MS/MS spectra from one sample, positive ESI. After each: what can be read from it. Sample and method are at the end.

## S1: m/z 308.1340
308.1343 48 C12H22NO8+ precursor
291.1073 15 C12H19O8+ loss of NH3
203.0909 13 C9H15O5+
202.0777 3
115.0387 100 C5H7O3+
113.0601 9 C6H9O2+
87.0440 17 C4H7O2+
Annotation: Likely formula C12H18O8 ([M+NH4]+, ion C12H22NO8+). (p = 0.92). Retention 89 s.

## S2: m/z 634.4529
335.2589 4
291.2323 61 C19H31O2+
289.2532 3
273.2214 5 C19H29O+
247.2058 36 C17H27O+
221.1383 3 C10H21O5+
209.1172 9 C12H17O3+
193.1222 3 C12H17O2+
191.1068 6 C12H15O2+
177.1120 26 C8H17O4+
175.0961 3 C8H15O4+
167.1063 3
165.0908 21 C10H13O2+
163.1115 4 C11H15O+
149.0958 7 C10H13O+
147.0802 10 C10H11O+
133.0856 100 C6H13O3+
131.0699 8 C6H11O3+
121.0645 15 C8H9O+
89.0593 77 C4H9O2+
87.0437 13 C4H7O2+
85.1008 13 C6H13+
Annotation: [M+NH4]+ of Nonoxynol-9 (C33H60O10); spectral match. CCCCCCCCCc1ccc(OCCOCCOCCOCCOCCOCCOCCOCCOCCO)cc1. Retention 136 s.

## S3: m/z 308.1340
308.1340 39 C12H22NO8+ precursor
291.1065 8 C12H19O8+ loss of NH3
261.3166 6
203.0917 9 C9H15O5+
141.0903 6 C8H13O2+
139.9898 6
122.0508 6
115.0386 100 C5H7O3+
87.0438 12 C4H7O2+
Annotation: Likely formula C12H18O8 ([M+NH4]+, ion C12H22NO8+). (p = 0.91). Retention 87 s.

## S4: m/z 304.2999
304.3003 100 C21H38N+ precursor
244.8188 3
212.2373 57 C14H30N+ loss of C7H8
153.0405 3
132.8811 3
113.0602 4
91.0539 57 C7H7+
80.9480 5
71.0447 4
Annotation: [M]+ of C21H38N: Benzododecinium, CCCCCCCCCCCC[N+](C)(C)Cc1ccccc1, or an isomer much like it. (p = 0.96). Retention 108 s.
Chance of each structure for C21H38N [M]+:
Benzododecinium, CCCCCCCCCCCC[N+](C)(C)Cc1ccccc1 (0.96)
none of these (0.04)

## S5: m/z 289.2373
220.9352 32
202.0777 4
171.1380 100 C10H19O2+
99.1168 13 C7H15+
97.0721 13
90.9763 18
Annotation: Likely formula C16H32O4 ([M+H]+, ion C16H33O4+). Likely class: Fatty Acyls. (p = 0.99). Retention 19 s.
Chance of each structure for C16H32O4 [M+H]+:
2-(2-butoxyethoxy)ethyl octanoate, CCCCCCCC(=O)OCCOCCOCCCC (0.13)
2-(2-butoxyethoxy)ethyl 2-ethylhexanoate, CCCCOCCOCCOC(=O)C(CC)CCCC (0.13)
none of these (0.74)

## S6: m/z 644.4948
257.2475 3 C16H33O2+
221.1383 3 C10H21O5+
177.1122 22 C8H17O4+
169.1949 4 C12H25+
133.0857 79 C6H13O3+
131.0699 4 C6H11O3+
127.1480 2 C9H19+
117.0907 9 C6H13O2+
113.1320 3 C8H17+
111.1163 4 C8H15+
99.1164 5 C7H15+
97.1009 5 C7H13+
91.0754 2 C4H11O2+
89.0594 100 C4H9O2+
87.0437 5 C4H7O2+
85.1008 14 C6H13+
Annotation: Level 3: related to the [M+NH4]+ ion of Polidocanol, CCCCCCCCCCCCOCCOCCOCCOCCOCCOCCOCCOCCOCCO, with +C2H4O (+44.0262 Da). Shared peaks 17, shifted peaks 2. Likely C32H66O11, observed as [M+NH4]+. The link is tentative. Retention 147 s.

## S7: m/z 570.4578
553.4331 2
371.2285 9
315.2875 2
283.1762 2
239.1474 2
221.1379 4 C10H21O5+
177.1120 33 C8H17O4+
161.1174 2 C8H17O3+
147.1115 3
147.0990 4
133.0856 100 C6H13O3+
127.1478 3 C9H19+
125.1321 3 C9H17+
117.0906 6 C6H13O2+
113.1321 9 C8H17+
111.1165 5 C8H15+
99.1164 6 C7H15+
97.1014 3 C7H13+
89.0593 83 C4H9O2+
87.0436 3 C4H7O2+
85.1008 20 C6H13+
83.0851 2 C6H11+
Annotation: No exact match. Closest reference: Polidocanol, CCCCCCCCCCCCOCCOCCOCCOCCOCCOCCOCCOCCOCCO ([M+NH4]+ 600.4681), shifted by -30.0106 (-CH2O). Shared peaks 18, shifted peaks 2. That gives C29H60O9 ([M+NH4]+). Treat the relationship as a lead only. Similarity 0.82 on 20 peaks. Retention 147 s.

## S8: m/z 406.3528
406.3536 100 C22H48NO5+ precursor
300.2914 9
256.2631 15 C16H34NO+
212.2374 55 C14H30N+
202.0777 2
175.1277 5
80.9479 7
Annotation: Likely formula C22H47NO5 ([M+H]+, ion C22H48NO5+). (p = 0.96). Retention 102 s.
Chance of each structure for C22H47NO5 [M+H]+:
CCCCCCCCCCCCNCCOCCOCCOCCOCCO (in silico) (0.15)
none of these (0.85)

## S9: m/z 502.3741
360.2110 26
359.2072 14
292.2355 47
291.2322 29
248.2092 19
247.2054 22 C17H27O+
210.1206 13
209.1173 21 C12H17O3+
178.1156 10
177.1122 28
166.0942 23
165.0908 52 C10H13O2+
147.0802 12 C10H11O+
134.0891 24
133.1007 18 C10H13+
133.0857 95
122.0681 13
121.0645 42 C8H9O+
90.0627 15
89.0594 100
85.1008 15 C6H13+
71.0852 16 C5H11+
Annotation: Likely formula C27H48O7 ([M+NH4]+, ion C27H52NO7+). (p = 0.98). Retention 146 s.
Chance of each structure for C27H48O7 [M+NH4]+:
CCCCCCC(C)(C)c1ccc(OCCOCCOCCOCCOCCOCCO)cc1 (0.08)
CCCCCCCCCc1ccc(OCCOCCOCCOCCOCCOCCO)cc1 (0.06)
none of these (0.86)

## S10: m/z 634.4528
335.2600 5
291.2324 64
289.2539 3
273.2221 6
247.2058 36 C17H27O+
211.1333 3 C12H19O3+
209.1174 9 C12H17O3+
191.1075 3
177.1121 25 C8H17O4+
175.0964 3 C8H15O4+
167.1068 4
165.0908 24 C10H13O2+
163.1120 3 C11H15O+
149.0959 5 C10H13O+
147.0937 3
147.0802 11 C10H11O+
133.0857 100 C6H13O3+
131.0698 8 C6H11O3+
121.0644 14 C8H9O+
89.0594 88 C4H9O2+
87.0437 15 C4H7O2+
85.1008 12 C6H13+
Annotation: [M+NH4]+, C33H60O10, CCCCCCCCCc1ccc(OCCOCCOCCOCCOCCOCCOCCOCCOCCO)cc1, Nonoxynol-9 [level 2]. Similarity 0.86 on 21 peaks. Retention 143 s.

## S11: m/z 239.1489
239.1491 40 C10H23O6+ precursor
195.1228 6 C8H19O5+ loss of C2H4O
177.1122 14 C8H17O4+ loss of C2H6O2
151.0962 9 C6H15O4+ loss of C4H8O2
133.0856 94 C6H13O3+
107.0700 2
89.0593 100 C4H9O2+
Annotation: Ion formula C10H23O6+; adduct and structure open. Possibly formed in the source. (p = 1.00). Retention 87 s.

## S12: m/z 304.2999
304.3003 100 C21H38N+ precursor
212.2372 60 C14H30N+ loss of C7H8
202.0777 2
147.1057 6
117.9759 5
91.0538 73 C7H7+
80.9473 7
Annotation: [M]+ of C21H38N: Benzododecinium, CCCCCCCCCCCC[N+](C)(C)Cc1ccccc1, or an isomer much like it. Likely class: Benzene and substituted derivatives. (p = 0.96). Retention 112 s.
Chance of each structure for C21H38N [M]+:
Benzododecinium, CCCCCCCCCCCC[N+](C)(C)Cc1ccccc1 (0.96)
none of these (0.04)

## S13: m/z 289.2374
220.9341 39
202.0777 5
171.1379 100 C10H19O2+
90.9766 27
80.9474 12
Annotation: Likely formula C16H32O4 ([M+H]+, ion C16H33O4+). Likely class: Fatty Acyls. (p = 0.99). Retention 34 s.
Chance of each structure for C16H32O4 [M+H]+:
2-(2-butoxyethoxy)ethyl octanoate, CCCCCCCC(=O)OCCOCCOCCCC (0.13)
2-(2-butoxyethoxy)ethyl 2-ethylhexanoate, CCCCOCCOCCOC(=O)C(CC)CCCC (0.13)
none of these (0.74)

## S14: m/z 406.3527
406.3531 100 C22H48NO5+ precursor
256.2626 9 C16H34NO+
212.2372 50 C14H30N+
202.0777 2
147.1079 6
142.1700 5
82.9447 6
80.9479 9
80.8684 4
74.0961 4 C4H12N+
Annotation: Likely formula C22H47NO5 ([M+H]+, ion C22H48NO5+). (p = 0.93). Retention 105 s.
Chance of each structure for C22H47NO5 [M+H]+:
CCCCCCCCCCCCNCCOCCOCCOCCOCCO (in silico) (0.15)
none of these (0.85)

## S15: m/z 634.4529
335.2587 4
291.2322 66 C19H31O2+
289.2538 3
273.2216 5 C19H29O+
247.2057 35 C17H27O+
211.1331 3 C12H19O3+
209.1173 10 C12H17O3+
193.1223 5 C12H17O2+
191.1066 5 C12H15O2+
177.1121 25 C8H17O4+
175.0962 4 C8H15O4+
165.0907 23 C10H13O2+
163.1119 4 C11H15O+
149.0958 7 C10H13O+
147.0804 9 C10H11O+
135.0800 3 C9H11O+
133.0856 100 C6H13O3+
131.0701 8 C6H11O3+
121.0644 15 C8H9O+
89.0593 90 C4H9O2+
87.0437 15 C4H7O2+
85.1007 15 C6H13+
Annotation: Level 2: Nonoxynol-9 | C33H60O10 | [M+NH4]+ | CCCCCCCCCc1ccc(OCCOCCOCCOCCOCCOCCOCCOCCOCCO)cc1. Retention 139 s.

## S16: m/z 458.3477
458.3479 23 C25H48NO6+ precursor
441.3213 100 C25H45O6+ loss of NH3
315.1805 52 C16H27O6+
291.2320 2
133.0857 5
Annotation: Likely formula C25H44O6 ([M+NH4]+, ion C25H48NO6+). Likely class: Benzene and substituted derivatives. (p = 0.98). Retention 149 s.
Chance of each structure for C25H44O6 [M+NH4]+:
CCCCCCC(C)(C)c1ccc(OCCOCCOCCOCCOCCO)cc1 (0.50)
CCCCCCCCCc1ccc(OCCOCCOCCOCCOCCO)cc1 (0.06)
CCC(C)CCC(CC)c1ccc(OCCOCCOCCOCCOCCO)cc1 (0.04)
CCCCCC(C)(CC)c1ccc(OCCOCCOCCOCCOCCO)cc1 (0.04)
none of these (0.36)

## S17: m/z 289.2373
220.9350 49
202.0777 5
171.1381 100 C10H19O2+
93.0965 14
90.9768 32
Annotation: Likely formula C16H32O4 ([M+H]+, ion C16H33O4+). (p = 0.99). Retention 28 s.
Chance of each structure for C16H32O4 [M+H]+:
2-(2-butoxyethoxy)ethyl octanoate, CCCCCCCC(=O)OCCOCCOCCCC (0.13)
2-(2-butoxyethoxy)ethyl 2-ethylhexanoate, CCCCOCCOCCOC(=O)C(CC)CCCC (0.13)
none of these (0.74)

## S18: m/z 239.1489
239.1489 41 C10H23O6+ precursor
222.1615 3
215.8662 3
195.1229 7 C8H19O5+ loss of C2H4O
177.1120 10 C8H17O4+ loss of C2H6O2
151.0965 9 C6H15O4+ loss of C4H8O2
133.0857 90 C6H13O3+
89.0594 100 C4H9O2+
Annotation: Ion formula C10H23O6+; adduct and structure open. Possibly formed in the source. (p = 1.00). Retention 92 s.

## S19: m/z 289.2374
271.1984 13
220.9351 30
202.0777 4
171.1379 100 C10H19O2+
90.9765 21
Annotation: Likely formula C16H32O4 ([M+H]+, ion C16H33O4+). (p = 0.99). Retention 25 s.
Chance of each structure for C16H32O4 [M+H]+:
2-(2-butoxyethoxy)ethyl octanoate, CCCCCCCC(=O)OCCOCCOCCCC (0.13)
2-(2-butoxyethoxy)ethyl 2-ethylhexanoate, CCCCOCCOCCOC(=O)C(CC)CCCC (0.13)
none of these (0.74)

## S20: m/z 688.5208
257.2477 4 C16H33O2+
221.1396 2
213.2207 2
177.1121 20 C8H17O4+
175.0968 4
169.1949 4 C12H25+
135.1019 2
133.0857 77 C6H13O3+
131.0702 4 C6H11O3+
117.0907 12 C6H13O2+
113.1322 4
111.1167 4 C8H15+
99.1170 3
97.1011 3
89.0594 100 C4H9O2+
87.0437 9 C4H7O2+
85.1008 12 C6H13+
Annotation: Likely formula C34H70O12 ([M+NH4]+, ion C34H74NO12+). (p = 0.98). Retention 143 s.
Chance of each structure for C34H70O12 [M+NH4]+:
CCCCCCCCCCCCOCCOCCOCCOCCOCCOCCOCCOCCOCCOCCOCCO (0.46)
CCCCCCCCCCOCC(C)OCC(C)OCCOCCOCCOCCOCCOCCOCCOCCOCCO (in silico) (0.06)
none of these (0.48)

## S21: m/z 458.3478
458.3479 22 C25H48NO6+ precursor
441.3213 100 C25H45O6+ loss of NH3
315.1805 51 C16H27O6+
291.2319 2
133.0857 5
Annotation: Likely formula C25H44O6 ([M+NH4]+, ion C25H48NO6+). (p = 0.98). Retention 146 s.
Chance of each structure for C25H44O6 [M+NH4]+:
CCCCCCC(C)(C)c1ccc(OCCOCCOCCOCCOCCO)cc1 (0.50)
CCCCCCCCCc1ccc(OCCOCCOCCOCCOCCO)cc1 (0.06)
CCC(C)CCC(CC)c1ccc(OCCOCCOCCOCCOCCO)cc1 (0.04)
CCCCCC(C)(CC)c1ccc(OCCOCCOCCOCCOCCO)cc1 (0.04)
none of these (0.36)

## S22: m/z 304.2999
304.3005 100 C21H38N+ precursor
212.2374 55 C14H30N+ loss of C7H8
135.9657 4
124.8595 4
113.0594 4
91.0539 64 C7H7+
Annotation: [M]+ of C21H38N: Benzododecinium, CCCCCCCCCCCC[N+](C)(C)Cc1ccccc1, or an isomer much like it. (p = 0.92). Retention 110 s.
Chance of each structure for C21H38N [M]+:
Benzododecinium, CCCCCCCCCCCC[N+](C)(C)Cc1ccccc1 (0.92)
none of these (0.08)

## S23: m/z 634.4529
472.8917 6
361.0308 6
291.2321 58 C19H31O2+
273.2205 7 C19H29O+
247.2061 33 C17H27O+
245.9960 5
209.1168 7 C12H17O3+
189.2262 5
177.1121 24 C8H17O4+
165.0909 17 C10H13O2+
149.0958 10 C10H13O+
147.1098 7
147.0981 7
147.0806 8 C10H11O+
133.0857 100 C6H13O3+
131.0701 9 C6H11O3+
121.0646 13 C8H9O+
89.0594 76 C4H9O2+
87.0438 17 C4H7O2+
85.1010 16 C6H13+
Annotation: Formula C33H60O10, ion [M+NH4]+. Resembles Nonoxynol-9 (CCCCCCCCCc1ccc(OCCOCCOCCOCCOCCOCCOCCOCCOCCO)cc1) but not peak for peak; possibly an isomer. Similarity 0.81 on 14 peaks. Retention 146 s.

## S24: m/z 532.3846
518.3965 6
515.3602 10
476.5625 6
434.6880 6
403.2339 27
396.8888 5
321.2452 9
277.2165 61 C18H29O2+
248.1178 6
233.1898 26 C16H25O+
209.1173 20 C12H17O3+
202.0777 2
177.1120 27
165.0911 44 C10H13O2+
147.0803 7 C10H11O+
133.0856 100
121.0645 24 C8H9O+
89.0593 82
80.9478 6
Annotation: Ion formula C28H54NO8+; adduct and structure open. (p = 1.00). Retention 127 s.

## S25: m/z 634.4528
335.2586 6
291.2323 71
289.2533 4
273.2215 6 C19H29O+
247.2058 35 C17H27O+
211.1330 3 C12H19O3+
209.1173 10 C12H17O3+
193.1221 4 C12H17O2+
191.1071 4 C12H15O2+
177.1121 25 C8H17O4+
175.0963 4 C8H15O4+
167.1066 3
165.0909 23 C10H13O2+
163.1117 3 C11H15O+
149.0959 7 C10H13O+
147.0804 11 C10H11O+
133.0857 100 C6H13O3+
131.0701 7 C6H11O3+
121.0645 16 C8H9O+
89.0594 87 C4H9O2+
87.0437 13 C4H7O2+
85.1008 13 C6H13+
Annotation: C33H60O10, seen as [M+NH4]+. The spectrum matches Nonoxynol-9, CCCCCCCCCc1ccc(OCCOCCOCCOCCOCCOCCOCCOCCOCCO)cc1 (MSI level 2). Retention 133 s.

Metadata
Mass spectrometer: Orbitrap ID-X
Run type: pooled QC
Method: reverse phase, positive mode, MS/MS without DDA, Orbitrap ID-X
Data set: Komagataella phaffii lipids RP IDX
MassIVE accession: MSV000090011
